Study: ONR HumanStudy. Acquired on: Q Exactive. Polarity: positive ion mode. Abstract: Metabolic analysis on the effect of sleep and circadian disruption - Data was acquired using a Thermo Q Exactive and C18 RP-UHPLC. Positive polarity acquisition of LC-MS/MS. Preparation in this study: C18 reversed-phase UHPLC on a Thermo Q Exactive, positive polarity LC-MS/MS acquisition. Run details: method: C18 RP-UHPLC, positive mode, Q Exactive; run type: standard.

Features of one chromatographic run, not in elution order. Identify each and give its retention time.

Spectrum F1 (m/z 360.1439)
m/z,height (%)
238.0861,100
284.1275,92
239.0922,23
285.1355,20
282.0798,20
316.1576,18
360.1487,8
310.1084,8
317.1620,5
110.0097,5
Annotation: Ion C19H22NO6+, likely [M+H]+ of C19H21NO6; structure open. Estimated probability 0.97. RT = 2.0 min.
Assigned peaks: m/z 238.0861 C15H12NO2+ (C4H10O4 lost); m/z 284.1275 C17H18NO3+ (C2H4O3 lost); m/z 285.1355 C17H19NO3+•; m/z 310.1084 C18H16NO4+ (CH6O2 lost)

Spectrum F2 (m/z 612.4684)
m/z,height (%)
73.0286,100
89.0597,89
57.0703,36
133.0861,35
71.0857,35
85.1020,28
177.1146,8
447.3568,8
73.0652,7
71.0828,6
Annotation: Ion C31H66NO10+, likely [M+NH4]+ of C31H62O10; structure open. Estimated probability 0.95. RT = 5.7 min.
Assigned peaks: m/z 57.0703 C4H9+; m/z 71.0857 C5H11+; m/z 73.0286 C3H5O2+; m/z 73.0652 C4H9O+; m/z 85.1020 C6H13+; m/z 89.0597 C4H9O2+; m/z 133.0861 C6H13O3+

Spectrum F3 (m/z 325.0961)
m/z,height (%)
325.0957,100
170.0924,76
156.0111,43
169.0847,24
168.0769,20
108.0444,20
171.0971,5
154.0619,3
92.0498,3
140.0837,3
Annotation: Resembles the [M+H]+ spectrum of Sulfisomidine (Cc1cc(NS(=O)(=O)c2ccc(N)cc2)nc(C)n1, m/z 279.0910); the precursor differs by +CH2O2. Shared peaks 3, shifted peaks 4. Likely C13H16N4O4S, observed as [M+H]+. The link is tentative. RT = 3.9 min.
Assigned peaks: m/z 92.0498 C6H6N+; m/z 108.0444 C6H6NO+; m/z 156.0111 C6H6NO2S+ (C7H11N3O2 lost); m/z 168.0769 C7H10N3O2+ (C6H7NO2S lost); m/z 169.0847 C7H11N3O2+•; m/z 170.0924 C7H12N3O2+ (C6H5NO2S lost); m/z 325.0957 C13H17N4O4S+ precursor

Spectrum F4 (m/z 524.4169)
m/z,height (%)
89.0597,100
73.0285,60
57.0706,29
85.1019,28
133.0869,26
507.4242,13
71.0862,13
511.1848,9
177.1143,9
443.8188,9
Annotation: Ion C27H58NO8+, likely [M+NH4]+ of C27H54O8; structure open. Estimated probability 0.93. RT = 5.7 min.
Ranked candidates for C27H54O8 [M+NH4]+: CCCCCCCCCCCCCCOCCOCCOCCOCCOCCOCCOC=O (in silico), p=14%; other, p=86%
Assigned peaks: m/z 57.0706 C4H9+; m/z 71.0862 C5H11+; m/z 73.0285 C3H5O2+; m/z 85.1019 C6H13+

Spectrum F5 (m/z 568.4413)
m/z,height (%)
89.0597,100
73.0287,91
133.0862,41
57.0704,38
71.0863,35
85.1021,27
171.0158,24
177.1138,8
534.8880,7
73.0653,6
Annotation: Ion C29H62NO9+, likely [M+NH4]+ of C29H58O9; structure open. Estimated probability 0.96. RT = 5.7 min.
Assigned peaks: m/z 57.0704 C4H9+; m/z 71.0863 C5H11+; m/z 73.0287 C3H5O2+; m/z 73.0653 C4H9O+; m/z 85.1021 C6H13+; m/z 89.0597 C4H9O2+; m/z 133.0862 C6H13O3+

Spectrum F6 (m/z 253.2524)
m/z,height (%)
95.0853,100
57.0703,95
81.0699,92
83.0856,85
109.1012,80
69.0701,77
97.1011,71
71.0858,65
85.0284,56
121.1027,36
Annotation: Ion formula C17H33O+; adduct and structure open. Estimated probability 1.00. RT = 5.4 min.
Assigned peaks: m/z 57.0703 C4H9+ (C13H24O lost); m/z 69.0701 C5H9+ (C12H24O lost); m/z 71.0858 C5H11+ (C12H22O lost); m/z 81.0699 C6H9+ (C11H24O lost); m/z 83.0856 C6H11+ (C11H22O lost); m/z 95.0853 C7H11+ (C10H22O lost); m/z 97.1011 C7H13+ (C10H20O lost); m/z 109.1012 C8H13+ (C9H20O lost)

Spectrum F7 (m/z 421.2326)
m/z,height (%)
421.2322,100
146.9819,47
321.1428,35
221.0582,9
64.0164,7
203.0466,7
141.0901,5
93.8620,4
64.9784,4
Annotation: Ion C18H39NaO7P+, likely [M+Na]+ of C18H39O7P; structure open. Estimated probability 0.99. RT = 5.3 min.
Ranked candidates for C18H39O7P [M+Na]+: Tri(butoxyethyl)phosphate, CCCCOCCOP(=O)(OCCOCCCC)OCCOCCCC, p=17%; other, p=83%
Assigned peaks: m/z 141.0901 C8H13O2+; m/z 146.9819 C2H5NaO4P+; m/z 321.1428 C12H27NaO6P+ (C6H12O lost); m/z 421.2322 C18H39NaO7P+ precursor

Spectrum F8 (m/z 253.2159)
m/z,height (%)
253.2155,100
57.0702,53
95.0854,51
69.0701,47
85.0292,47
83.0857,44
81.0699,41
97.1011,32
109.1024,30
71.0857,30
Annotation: Ion formula C16H29O2+; adduct and structure open. Estimated probability 1.00. RT = 5.4 min.
Assigned peaks: m/z 57.0702 C4H9+ (C12H20O2 lost); m/z 69.0701 C5H9+ (C11H20O2 lost); m/z 71.0857 C5H11+ (C11H18O2 lost); m/z 81.0699 C6H9+ (C10H20O2 lost); m/z 83.0857 C6H11+ (C10H18O2 lost); m/z 85.0292 C4H5O2+ (C12H24 lost); m/z 95.0854 C7H11+ (C9H18O2 lost); m/z 97.1011 C7H13+ (C9H16O2 lost); m/z 253.2155 C16H29O2+ precursor

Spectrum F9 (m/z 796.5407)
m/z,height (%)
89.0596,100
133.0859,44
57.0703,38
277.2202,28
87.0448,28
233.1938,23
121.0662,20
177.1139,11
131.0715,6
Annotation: Ion C40H78NO14+, likely [M+NH4]+ of C40H74O14; structure open. Estimated probability 0.96. RT = 5.2 min.
Ranked candidates for C40H74O14 [M+NH4]+: Triton X-100.13, CC(C)(C)CC(C)(C)c1ccc(OCCOCCOCCOCCOCCOCCOCCOCCOCCOCCOCCOCCOCCO)cc1, p=48%; CCCCCCCCc1ccc(OCCOCCOCCOCCOCCOCCOCCOCCOCCOCCOCCOCCOCCO)cc1, p=15%; other, p=37%
Assigned peaks: m/z 57.0703 C4H9+; m/z 87.0448 C4H7O2+; m/z 89.0596 C4H9O2+; m/z 133.0859 C6H13O3+; m/z 177.1139 C11H15NO+•

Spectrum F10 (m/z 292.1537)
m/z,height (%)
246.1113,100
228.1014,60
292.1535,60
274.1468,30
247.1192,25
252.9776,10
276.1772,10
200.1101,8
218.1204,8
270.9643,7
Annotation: Ion C16H22NO4+, likely [M+H]+ of C16H21NO4; structure open. Estimated probability 0.98. RT = 2.7 min.
Assigned peaks: m/z 228.1014 C14H14NO2+ (C2H8O2 lost); m/z 246.1113 C14H16NO3+ (C2H6O lost); m/z 247.1192 C14H17NO3+•; m/z 292.1535 C16H22NO4+ precursor

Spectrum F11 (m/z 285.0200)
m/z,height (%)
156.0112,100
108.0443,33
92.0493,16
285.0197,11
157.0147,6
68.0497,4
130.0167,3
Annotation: Ion formula C10H10ClN4O2S+; adduct and structure open. Likely class: Benzene and substituted derivatives. Estimated probability 1.00. RT = 2.2 min.
Assigned peaks: m/z 92.0493 C6H6N+ (C4H4ClN3O2S lost); m/z 108.0443 C6H6NO+ (C4H4ClN3OS lost); m/z 156.0112 C6H6NO2S+ (C4H4ClN3 lost); m/z 285.0197 C10H10ClN4O2S+ precursor

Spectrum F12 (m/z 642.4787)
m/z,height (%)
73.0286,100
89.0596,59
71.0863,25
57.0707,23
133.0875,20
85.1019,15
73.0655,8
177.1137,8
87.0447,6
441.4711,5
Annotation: Ion C32H68NO11+, likely [M+NH4]+ of C32H64O11; structure open. Estimated probability 0.96. RT = 5.6 min.
Ranked candidates for C32H64O11 [M+NH4]+: CCCCCCCCCCCCCOCCOCCOCCOCCOCCOCCOCCOCCOCCOC=O (in silico), p=15%; CCCCCCCCCCCCCOCCOCCOCCOCCOCCOCCOCCOCCOCCC(=O)O, p=5%; other, p=80%
Assigned peaks: m/z 57.0707 C4H9+; m/z 71.0863 C5H11+; m/z 73.0286 C3H5O2+; m/z 73.0655 C4H9O+; m/z 85.1019 C6H13+; m/z 87.0447 C4H7O2+; m/z 89.0596 C4H9O2+

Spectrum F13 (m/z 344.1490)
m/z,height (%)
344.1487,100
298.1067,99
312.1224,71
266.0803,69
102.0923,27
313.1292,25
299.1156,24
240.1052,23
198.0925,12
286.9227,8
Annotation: Ion C19H22NO5+, likely [M+H]+ of C19H21NO5; structure open. Estimated probability 0.90. RT = 2.4 min.
Assigned peaks: m/z 266.0803 C16H12NO3+ (C3H10O2 lost); m/z 298.1067 C17H16NO4+ (C2H6O lost); m/z 299.1156 C17H17NO4+•; m/z 312.1224 C18H18NO4+ (CH4O lost); m/z 313.1292 C18H19NO4+•; m/z 344.1487 C19H22NO5+ precursor

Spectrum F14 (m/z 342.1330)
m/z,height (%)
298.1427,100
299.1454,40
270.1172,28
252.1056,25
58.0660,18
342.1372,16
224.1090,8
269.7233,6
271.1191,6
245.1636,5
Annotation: Ion formula C19H20NO5+; adduct and structure open. Another ion of the same compound would help confirm this. Estimated probability 0.93. RT = 2.1 min.
Assigned peaks: m/z 58.0660 C3H8N+; m/z 298.1427 C18H20NO3+ (CO2 lost); m/z 342.1372 C19H20NO5+ precursor
